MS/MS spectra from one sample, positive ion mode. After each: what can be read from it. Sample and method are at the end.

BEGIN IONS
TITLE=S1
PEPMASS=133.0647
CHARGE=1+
133.0649 999 C9H9O+ precursor
105.0700 500 C8H9+
91.0542 94 C7H7+
72.9374 73
79.0545 49 C6H7+
86.0966 48
103.0541 18
113.9637 17
END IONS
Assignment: The ion is C9H9O+. Confidence 1.00. Retention 197 s.

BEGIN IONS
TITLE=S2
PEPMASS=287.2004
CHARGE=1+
241.1953 999 C18H25+
287.1996 546 C19H27O2+ precursor
121.0646 367 C8H9O+
95.0856 255 C7H11+
185.1329 191 C14H17+
159.1174 174 C12H15+
269.1898 164 C19H25O+
147.1169 133 C11H15+
119.0859 131 C9H11+
145.1017 121 C11H13+
121.1013 80 C9H13+
157.1019 80 C12H13+
109.1014 78 C8H13+
171.1182 67
242.1990 59
173.1332 57 C13H17+
105.0698 55 C8H9+
241.1588 54 C17H21O+
93.0701 51 C7H9+
133.1018 50 C10H13+
199.1488 50 C15H19+
81.0703 49 C6H9+
175.1121 45 C12H15O+
213.1275 44 C15H17O+
122.0685 38
83.0853 37
131.0852 36
END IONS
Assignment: The ion is C19H27O2+. Confidence 1.00. Retention 198 s.

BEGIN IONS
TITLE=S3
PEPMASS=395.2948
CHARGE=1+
395.2940 999 C27H39O2+ precursor
377.2852 415 C27H37O+
109.1014 334 C8H13+
81.0702 139 C6H9+
131.0859 116 C10H11+
251.1787 114
209.1316 98
267.1723 96
171.1170 86 C13H15+
133.1012 83 C10H13+
107.0850 81 C8H11+
269.1915 80
197.1338 78
105.0697 75 C8H9+
123.0806 73 C8H11O+
145.1007 70 C11H13+
241.0611 67
253.1562 66
130.1016 61
END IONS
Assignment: The ion is C27H39O2+. Likely class: Steroids and steroid derivatives. Confidence 0.99. Retention 203 s.
Chance of each structure: 34% Calcipotriol, C=C1C(=CC=C2CCCC3(C)C2CCC3C(C)C=CC(O)C2CC2)CC(O)CC1O as [M+H-H2O]+; 5% C=C1C(=CC=C2CCCC3(C)C2CCC3C(C)C=C=CC(C)(C)O)CC(O)CC1O as [M+H-H2O]+; 5% C=C1C(=CC=C2CCCC3(C)C2CCC3C(C)C=CCC(C)(O)CO)CC(O)CC1O as [M+H-2H2O]+; 4% Cryptogenin, CC(CO)CCC(=O)C(C)C1C(=O)CC2C3CC=C4CC(O)CCC4(C)C3CCC21C as [M+H-2H2O]+; 52% none of these

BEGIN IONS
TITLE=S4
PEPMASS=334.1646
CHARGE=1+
281.1172 999 C18H17O3+
133.0649 488 C9H9O+
107.0492 272 C7H7O+
187.0754 225 C12H11O2+
263.1066 169 C18H15O2+
205.0859 134 C12H13O3+
145.0649 98 C10H9O+
282.1204 92
161.0598 71 C10H9O2+
239.1069 58 C16H15O2+
316.1935 37
END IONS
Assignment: The ion is C18H24NO5+. Confidence 1.00. Retention 197 s.

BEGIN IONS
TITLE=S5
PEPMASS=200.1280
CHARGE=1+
126.0915 999 C7H12NO+
200.1283 408 C10H18NO3+ precursor
83.0858 175 C6H11+
74.0967 141 C4H12N+
55.0549 96 C4H7+
128.9512 50
END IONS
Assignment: The ion is C10H18NO3+. Confidence 1.00. Retention 199 s.

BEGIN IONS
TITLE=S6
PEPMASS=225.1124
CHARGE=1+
137.0598 999 C8H9O2+
179.1070 378 C11H15O2+
161.0961 322 C11H13O+
207.1016 317 C12H15O3+
169.1024 75
183.1176 62
194.1192 56
93.0701 56 C7H9+
95.0851 51 C7H11+
81.0702 47 C6H9+
138.0632 40
58.0656 38
91.0369 35
END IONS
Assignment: Likely formula C12H16O4 ([M+H]+, ion C12H17O4+). Confidence 0.95. Retention 201 s.

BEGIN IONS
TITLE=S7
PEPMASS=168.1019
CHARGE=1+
108.0809 999 C7H10N+
84.9599 224
168.1021 180 C9H14NO2+ precursor
150.0915 62 C9H12NO+
102.9704 32
END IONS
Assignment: Likely formula C9H13NO2 ([M+H]+, ion C9H14NO2+). Confidence 0.99. Retention 206 s.

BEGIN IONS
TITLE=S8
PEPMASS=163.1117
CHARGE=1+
163.1118 999 C11H15O+ precursor
93.0700 250 C7H9+
135.1169 198 C10H15+
145.1014 178 C11H13+
107.0856 170 C8H11+
121.1010 168 C9H13+
139.9822 157
119.0859 128 C9H11+
79.0545 110 C6H7+
81.0703 99 C6H9+
121.0649 99 C8H9O+
135.0806 91 C9H11O+
136.0756 86
91.0544 85 C7H7+
107.0494 80 C7H7O+
67.0547 78 C5H7+
116.9663 76
100.0245 71
117.0700 65 C9H9+
95.0492 62 C6H7O+
140.0298 59
97.0648 58 C6H9O+
69.0702 35 C5H9+
55.0185 26 C3H3O+
80.9453 24
95.0858 22 C7H11+
105.0698 21 C8H9+
133.1017 19 C10H13+
END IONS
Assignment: The ion is C11H15O+. Confidence 1.00. Retention 213 s.

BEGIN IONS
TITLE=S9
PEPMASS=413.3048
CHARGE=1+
395.2961 999 C27H39O2+
413.3052 873 C27H41O3+ precursor
182.1176 822
377.2841 598 C27H37O+
307.2020 531
109.1013 470 C8H13+
251.1792 396 C19H23+
81.0701 391 C6H9+
107.0855 273 C8H11+
145.1014 224 C11H13+
247.1809 215
157.1015 212 C12H13+
122.0965 196
95.0856 187 C7H11+
269.1898 186 C19H25O+
209.1327 171 C16H17+
396.3004 171
223.1496 165
197.1324 160 C15H17+
119.0856 160 C9H11+
159.1164 157 C12H15+
143.0858 156 C11H11+
195.1169 154 C15H15+
225.1647 151 C17H21+
121.1012 149 C9H13+
93.0699 137 C7H9+
107.0493 137 C7H7O+
249.1638 135
END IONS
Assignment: The ion is C27H41O3+. Likely class: Steroids and steroid derivatives. Confidence 1.00. Retention 203 s.

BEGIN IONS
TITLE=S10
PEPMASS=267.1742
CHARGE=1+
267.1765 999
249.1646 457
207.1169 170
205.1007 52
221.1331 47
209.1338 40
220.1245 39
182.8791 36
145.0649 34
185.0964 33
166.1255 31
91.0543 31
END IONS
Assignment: Unknown. Retention 210 s.

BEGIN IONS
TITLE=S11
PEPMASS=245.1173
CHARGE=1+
245.1173 999 C15H17O3+ precursor
149.0599 762 C9H9O2+
147.0441 663 C9H7O2+
83.0857 349 C6H11+
69.0703 243 C5H9+
111.0808 239 C7H11O+
194.1178 224
97.0648 217 C6H9O+
121.0887 167
227.1076 158 C15H15O2+
185.1328 102
126.0915 92
157.0862 89 C8H13O3+
171.1164 86 C13H15+
121.0648 84 C8H9O+
55.0548 78 C4H7+
175.0974 77
199.1484 69
81.0701 64 C6H9+
145.1016 63 C11H13+
157.1004 61 C12H13+
199.1125 60 C14H15O+
189.1128 57
227.1441 57
86.0967 54
107.0859 54 C8H11+
215.1062 46 C14H15O2+
93.0702 46 C7H9+
END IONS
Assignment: The ion is C15H17O3+. Confidence 0.99. Retention 204 s.

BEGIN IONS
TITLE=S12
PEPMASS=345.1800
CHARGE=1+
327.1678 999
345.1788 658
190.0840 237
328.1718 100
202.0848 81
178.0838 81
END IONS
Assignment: Unassigned. Retention 205 s.

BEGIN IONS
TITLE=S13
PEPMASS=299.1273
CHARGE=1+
281.1172 999 C18H17O3+
263.1068 823 C18H15O2+
107.0492 695 C7H7O+
133.0649 428 C9H9O+
187.0755 351 C12H11O2+
253.1951 272
145.0649 211 C10H9O+
161.0602 172 C10H9O2+
239.1068 152 C16H15O2+
179.0703 130 C10H11O3+
205.0862 119 C12H13O3+
197.1330 112
282.1208 93
238.1714 89
211.1484 71
235.1124 70 C17H15O+
264.1106 65
107.0856 61
159.0810 52 C11H11O+
121.1012 51
133.1014 50
95.0856 48
299.1272 48 C18H19O4+ precursor
155.0860 46
145.1011 44
END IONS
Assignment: Formula C18H18O4, ion [M+H]+. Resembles Enterolactone (O=C1OCC(Cc2cccc(O)c2)C1Cc1cccc(O)c1) but not peak for peak; possibly an isomer. Compound class: Furanoid lignans. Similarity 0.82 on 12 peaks. Retention 197 s.

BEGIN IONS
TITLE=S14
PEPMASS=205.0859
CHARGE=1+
145.0650 999 C10H9O+
205.0858 303 C12H13O3+ precursor
187.0761 296 C12H11O2+
159.0810 164 C11H11O+
145.1013 117
159.1169 74
131.0859 46 C10H11+
139.9826 33
135.0802 33
117.0702 32
END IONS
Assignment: The ion is C12H13O3+. Confidence 1.00. Retention 197 s.

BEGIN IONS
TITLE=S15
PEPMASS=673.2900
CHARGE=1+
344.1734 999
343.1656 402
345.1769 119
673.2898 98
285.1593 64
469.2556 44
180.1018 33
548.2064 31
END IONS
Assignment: No annotation. Retention 204 s.

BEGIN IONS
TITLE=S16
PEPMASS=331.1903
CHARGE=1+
331.1913 999 C20H27O4+ precursor
151.0754 691 C9H11O2+
285.1844 662 C19H25O2+
267.1754 576 C19H23O+
137.0602 460 C8H9O2+
313.2177 443
107.0861 423 C8H11+
313.1814 399 C20H25O3+
131.0857 270 C10H11+
227.1076 260 C15H15O2+
163.0749 242 C10H11O2+
189.0909 160 C12H13O2+
161.0967 155 C11H13O+
95.0861 154 C7H11+
119.0864 151 C9H11+
147.0803 145 C10H11O+
147.1171 141 C11H15+
295.1710 129
109.1014 128 C8H13+
287.1287 121 C17H19O4+
295.2043 120
313.1464 120
105.0704 120 C8H9+
185.1334 119 C14H17+
133.1016 116 C10H13+
159.1177 110 C12H15+
81.0702 103 C6H9+
93.0703 103 C7H9+
END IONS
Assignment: The ion is C20H27O4+. Confidence 1.00. Retention 214 s.

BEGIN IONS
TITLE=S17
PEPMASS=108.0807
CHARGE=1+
108.0809 999 C7H10N+ precursor
67.0547 240 C5H7+
79.0545 158 C6H7+
93.0575 108 C6H7N+•
81.0701 103 C6H9+
91.0544 90 C7H7+
86.0066 75
105.0703 25
80.0496 24 C5H6N+
53.0392 19 C4H5+
85.0071 15
81.0338 15
65.0391 14 C5H5+
56.0717 10
END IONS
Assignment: The ion is C7H10N+. Confidence 1.00. Retention 207 s.

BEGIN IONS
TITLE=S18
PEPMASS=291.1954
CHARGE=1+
291.1960 999 C18H27O3+ precursor
273.1850 403 C18H25O2+
95.0857 158 C7H11+
119.0855 154 C9H11+
107.0859 153 C8H11+
105.0699 137 C8H9+
166.0874 130
145.1017 127 C11H13+
81.0702 126 C6H9+
131.0856 124 C10H11+
255.1751 122 C18H23O+
133.1016 121 C10H13+
109.0650 117 C7H9O+
93.0701 116 C7H9+
135.0807 115 C9H11O+
149.0964 113 C10H13O+
123.0806 104 C8H11O+
161.1322 103 C12H17+
245.1535 93
67.0545 91 C5H7+
95.0494 90 C6H7O+
107.0495 89 C7H7O+
123.1177 88 C9H15+
121.1016 86 C9H13+
189.1276 85
161.0968 85 C11H13O+
245.1168 80
87.9712 79
END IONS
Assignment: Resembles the [M+H-2H2O]+ spectrum of FA 18:2;O3 (m/z 293.2111); the precursor differs by -H2. 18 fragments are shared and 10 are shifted. Ion formula C18H27O3+. Treat the relationship as a lead only. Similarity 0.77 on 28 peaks. Retention 206 s.

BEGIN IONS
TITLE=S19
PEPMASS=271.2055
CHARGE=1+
271.2057 999 C19H27O+ precursor
253.1955 350 C19H25+
161.1329 168 C12H17+
197.1326 133 C15H17+
213.1639 130 C16H21+
107.0855 125 C8H11+
95.0858 120 C7H11+
147.1170 109 C11H15+
121.1015 104 C9H13+
211.1487 102 C16H19+
145.1016 92 C11H13+
81.0703 91 C6H9+
135.1172 91 C10H15+
171.1168 85 C13H15+
159.1169 80 C12H15+
119.0860 52 C9H11+
225.1649 52 C17H21+
157.1007 49 C12H13+
84.9598 46
173.1320 45 C13H17+
175.1125 44 C12H15O+
149.1327 42 C11H17+
105.0702 41 C8H9+
243.2117 36 C18H27+
199.1481 35 C15H19+
143.0859 35 C11H11+
93.0702 35 C7H9+
169.1008 31 C13H13+
END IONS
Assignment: The ion is C19H27O+. Likely class: Steroids and steroid derivatives. Confidence 1.00. Retention 208 s.

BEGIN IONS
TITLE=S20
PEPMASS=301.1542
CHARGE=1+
148.0758 999 C9H10NO+
255.1130 223 C15H15N2O2+
124.0760 102 C7H10NO+
273.1590 95 C16H21N2O2+
135.0681 68
149.0798 56
259.1440 55 C15H19N2O2+
255.2113 55
241.0970 44 C14H13N2O2+
136.0757 41 C8H10NO+
255.1743 39
227.1175 38
231.1492 37
301.1509 33
283.0847 33
END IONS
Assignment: The ion is C17H21N2O3+. Confidence 1.00. Retention 212 s.

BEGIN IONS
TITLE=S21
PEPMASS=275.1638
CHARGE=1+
275.1641 999 C17H23O3+ precursor
229.1590 257 C16H21O+
97.0649 102 C6H9O+
171.1172 87 C13H15+
147.1170 81 C11H15+
211.1483 70 C16H19+
145.1012 65 C11H13+
173.0966 61 C12H13O+
83.0492 57 C5H7O+
147.0803 52 C10H11O+
81.0700 43 C6H9+
133.1014 41 C10H13+
217.1225 28 C14H17O2+
159.1173 25 C12H15+
105.0697 23 C8H9+
231.1740 22 C16H23O+
119.0855 20 C9H11+
215.1434 20 C15H19O+
95.0856 19 C7H11+
150.0913 19
93.0700 19 C7H9+
107.0492 18 C7H7O+
159.0801 18 C11H11O+
131.0852 18 C10H11+
214.1089 16
107.0859 15 C8H11+
230.1652 15
173.1317 15 C13H17+
END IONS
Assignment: The ion is C17H23O3+. Confidence 1.00. Retention 201 s.

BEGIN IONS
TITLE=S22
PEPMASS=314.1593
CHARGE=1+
126.0915 999 C7H12NO+
83.0857 369 C6H11+
236.1285 178 C13H18NO3+
55.0548 126 C4H7+
296.1494 123 C15H22NO5+
278.1387 100 C15H20NO4+
314.1593 76 C15H24NO6+ precursor
250.1444 71 C14H20NO3+
196.1331 63 C11H18NO2+
101.0233 34
END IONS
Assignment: The ion is C15H24NO6+. Likely class: Carboxylic acids and derivatives. Confidence 0.97. Retention 199 s.

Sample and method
Species: Rattus norvegicus
Acquired on: Q Exactive
Study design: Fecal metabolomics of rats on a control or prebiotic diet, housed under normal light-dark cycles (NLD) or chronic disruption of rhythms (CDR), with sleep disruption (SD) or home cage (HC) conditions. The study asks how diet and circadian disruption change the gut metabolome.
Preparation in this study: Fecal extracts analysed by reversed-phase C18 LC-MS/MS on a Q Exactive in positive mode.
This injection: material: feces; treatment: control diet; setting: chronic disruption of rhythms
Data set: ONR Primary - Rat - fecal
